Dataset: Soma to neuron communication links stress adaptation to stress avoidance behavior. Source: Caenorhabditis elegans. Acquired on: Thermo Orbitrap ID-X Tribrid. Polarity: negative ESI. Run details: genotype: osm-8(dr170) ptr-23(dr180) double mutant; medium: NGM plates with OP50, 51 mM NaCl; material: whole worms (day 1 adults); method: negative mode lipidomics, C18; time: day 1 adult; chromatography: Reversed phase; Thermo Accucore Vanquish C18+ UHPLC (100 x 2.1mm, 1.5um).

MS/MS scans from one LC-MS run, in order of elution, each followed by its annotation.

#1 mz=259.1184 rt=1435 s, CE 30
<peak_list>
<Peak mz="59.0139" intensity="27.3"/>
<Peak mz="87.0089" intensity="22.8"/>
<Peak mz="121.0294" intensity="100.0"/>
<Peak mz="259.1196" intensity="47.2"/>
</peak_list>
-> Ion formula C12H19O6-; adduct and structure open. (p = 0.94).
Assigned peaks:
m/z 259.1196 C12H19O6- (precursor)
m/z 121.0294 C7H5O2-
m/z 87.0089 C3H3O3-
m/z 59.0139 C2H3O2-

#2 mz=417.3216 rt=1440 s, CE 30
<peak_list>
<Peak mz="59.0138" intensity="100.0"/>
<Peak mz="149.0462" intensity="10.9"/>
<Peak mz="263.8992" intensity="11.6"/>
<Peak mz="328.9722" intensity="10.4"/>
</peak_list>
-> Ion formula C23H45O6-; adduct and structure open. (p = 0.96).
Assigned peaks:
m/z 149.0462 C5H9O5-
m/z 59.0138 C2H3O2-

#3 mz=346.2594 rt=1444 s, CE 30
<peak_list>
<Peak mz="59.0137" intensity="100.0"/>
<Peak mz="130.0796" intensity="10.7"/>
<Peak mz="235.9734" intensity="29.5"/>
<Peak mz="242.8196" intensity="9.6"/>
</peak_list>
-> Ion formula C18H36NO5-; adduct and structure open. (p = 0.95).
Assigned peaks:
m/z 130.0796 C10H10-•
m/z 59.0137 C2H3O2-

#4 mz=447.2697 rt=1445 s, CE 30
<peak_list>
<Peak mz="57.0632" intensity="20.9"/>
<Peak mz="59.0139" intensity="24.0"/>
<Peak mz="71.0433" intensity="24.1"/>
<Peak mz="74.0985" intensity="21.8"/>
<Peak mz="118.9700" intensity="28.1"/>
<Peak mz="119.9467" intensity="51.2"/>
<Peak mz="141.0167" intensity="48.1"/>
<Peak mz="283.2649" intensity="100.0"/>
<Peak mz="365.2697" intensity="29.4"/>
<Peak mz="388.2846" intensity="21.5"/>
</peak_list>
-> Unknown.

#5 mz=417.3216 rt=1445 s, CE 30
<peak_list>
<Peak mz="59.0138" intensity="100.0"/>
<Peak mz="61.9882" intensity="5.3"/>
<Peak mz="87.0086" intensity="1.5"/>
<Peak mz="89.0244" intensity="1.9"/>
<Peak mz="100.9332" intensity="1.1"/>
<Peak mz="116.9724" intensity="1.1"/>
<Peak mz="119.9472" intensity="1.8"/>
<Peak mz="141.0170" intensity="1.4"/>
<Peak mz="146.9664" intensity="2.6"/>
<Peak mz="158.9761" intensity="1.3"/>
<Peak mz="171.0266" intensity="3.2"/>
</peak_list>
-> Ion formula C23H45O6-; adduct and structure open. (p = 0.96).
Assigned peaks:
m/z 59.0138 C2H3O2-

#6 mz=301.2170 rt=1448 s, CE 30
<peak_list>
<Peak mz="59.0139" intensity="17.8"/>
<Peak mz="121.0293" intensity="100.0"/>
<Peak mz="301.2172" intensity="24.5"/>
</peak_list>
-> Likely formula C20H30O2 ([M-H]-, ion C20H29O2-). (p = 0.94).
Assigned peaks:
m/z 301.2172 C20H29O2- (precursor)
m/z 121.0293 C7H5O2-
m/z 59.0139 C2H3O2-

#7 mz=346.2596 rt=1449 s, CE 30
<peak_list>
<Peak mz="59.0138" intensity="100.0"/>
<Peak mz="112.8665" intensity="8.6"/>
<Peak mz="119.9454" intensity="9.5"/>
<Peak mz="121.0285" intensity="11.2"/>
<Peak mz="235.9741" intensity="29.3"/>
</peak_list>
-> Ion formula C18H36NO5-; adduct and structure open. (p = 0.98).
Assigned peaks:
m/z 121.0285 C7H5O2-
m/z 59.0138 C2H3O2-
Structure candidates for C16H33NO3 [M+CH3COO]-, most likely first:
Lauryl diethanolamide, CCCCCCCCCCCC(=O)N(CCO)CCO 0.28
N-[2-(2-hydroxyethoxy)ethyl]dodecanamide, CCCCCCCCCCCC(=O)NCCOCCO 0.04
not listed 0.68

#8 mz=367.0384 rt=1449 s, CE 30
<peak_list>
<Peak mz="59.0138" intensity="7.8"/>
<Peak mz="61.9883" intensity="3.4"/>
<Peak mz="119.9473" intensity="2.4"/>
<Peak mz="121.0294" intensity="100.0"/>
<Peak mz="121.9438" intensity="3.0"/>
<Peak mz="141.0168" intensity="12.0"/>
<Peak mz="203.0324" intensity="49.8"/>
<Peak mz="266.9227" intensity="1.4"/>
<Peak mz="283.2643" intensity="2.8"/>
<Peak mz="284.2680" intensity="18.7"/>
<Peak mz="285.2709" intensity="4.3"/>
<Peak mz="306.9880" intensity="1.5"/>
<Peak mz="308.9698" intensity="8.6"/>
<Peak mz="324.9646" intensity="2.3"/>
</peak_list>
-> Not annotated.

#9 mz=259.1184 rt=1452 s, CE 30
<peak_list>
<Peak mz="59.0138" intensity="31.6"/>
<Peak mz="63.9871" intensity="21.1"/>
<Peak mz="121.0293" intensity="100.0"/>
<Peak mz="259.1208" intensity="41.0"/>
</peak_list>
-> Ion formula C12H19O6-; adduct and structure open. (p = 0.94).
Assigned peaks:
m/z 259.1208 C12H19O6- (precursor)
m/z 121.0293 C7H5O2-
m/z 59.0138 C2H3O2-
Structure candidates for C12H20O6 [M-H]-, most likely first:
2,2-bis(acetyloxymethyl)butyl acetate, CCC(COC(C)=O)(COC(C)=O)COC(C)=O 0.18
CC(=O)OCC1(C)C(CO)OC2OC(C)(C)OC21 0.03
not listed 0.79

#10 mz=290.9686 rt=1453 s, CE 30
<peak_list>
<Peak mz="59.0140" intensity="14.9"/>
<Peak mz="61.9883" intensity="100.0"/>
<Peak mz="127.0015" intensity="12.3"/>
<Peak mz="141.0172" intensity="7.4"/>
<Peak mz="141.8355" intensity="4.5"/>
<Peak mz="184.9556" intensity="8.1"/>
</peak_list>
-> Unknown.

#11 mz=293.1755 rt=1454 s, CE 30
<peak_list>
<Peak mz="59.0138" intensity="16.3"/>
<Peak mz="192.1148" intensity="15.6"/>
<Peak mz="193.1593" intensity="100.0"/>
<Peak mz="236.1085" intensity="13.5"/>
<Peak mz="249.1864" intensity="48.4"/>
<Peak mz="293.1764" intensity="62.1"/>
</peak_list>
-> Ion formula C17H25O4-; adduct and structure open. (p = 0.99).
Assigned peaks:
m/z 293.1764 C17H25O4- (precursor)
m/z 249.1864 C16H25O2- (loss of CO2)
m/z 193.1593 C13H21O-
m/z 192.1148 C12H16O2-•
m/z 59.0138 C2H3O2-

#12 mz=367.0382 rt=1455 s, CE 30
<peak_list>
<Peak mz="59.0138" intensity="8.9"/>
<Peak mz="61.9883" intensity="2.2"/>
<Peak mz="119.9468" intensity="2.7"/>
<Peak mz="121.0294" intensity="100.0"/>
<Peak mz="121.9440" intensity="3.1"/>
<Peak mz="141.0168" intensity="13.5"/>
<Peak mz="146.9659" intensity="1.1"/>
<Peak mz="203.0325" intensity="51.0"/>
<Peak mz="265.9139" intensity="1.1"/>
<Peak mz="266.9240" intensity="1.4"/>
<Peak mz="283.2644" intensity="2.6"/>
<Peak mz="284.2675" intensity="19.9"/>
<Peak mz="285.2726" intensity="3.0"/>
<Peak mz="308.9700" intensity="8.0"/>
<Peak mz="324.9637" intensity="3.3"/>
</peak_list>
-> Not annotated.
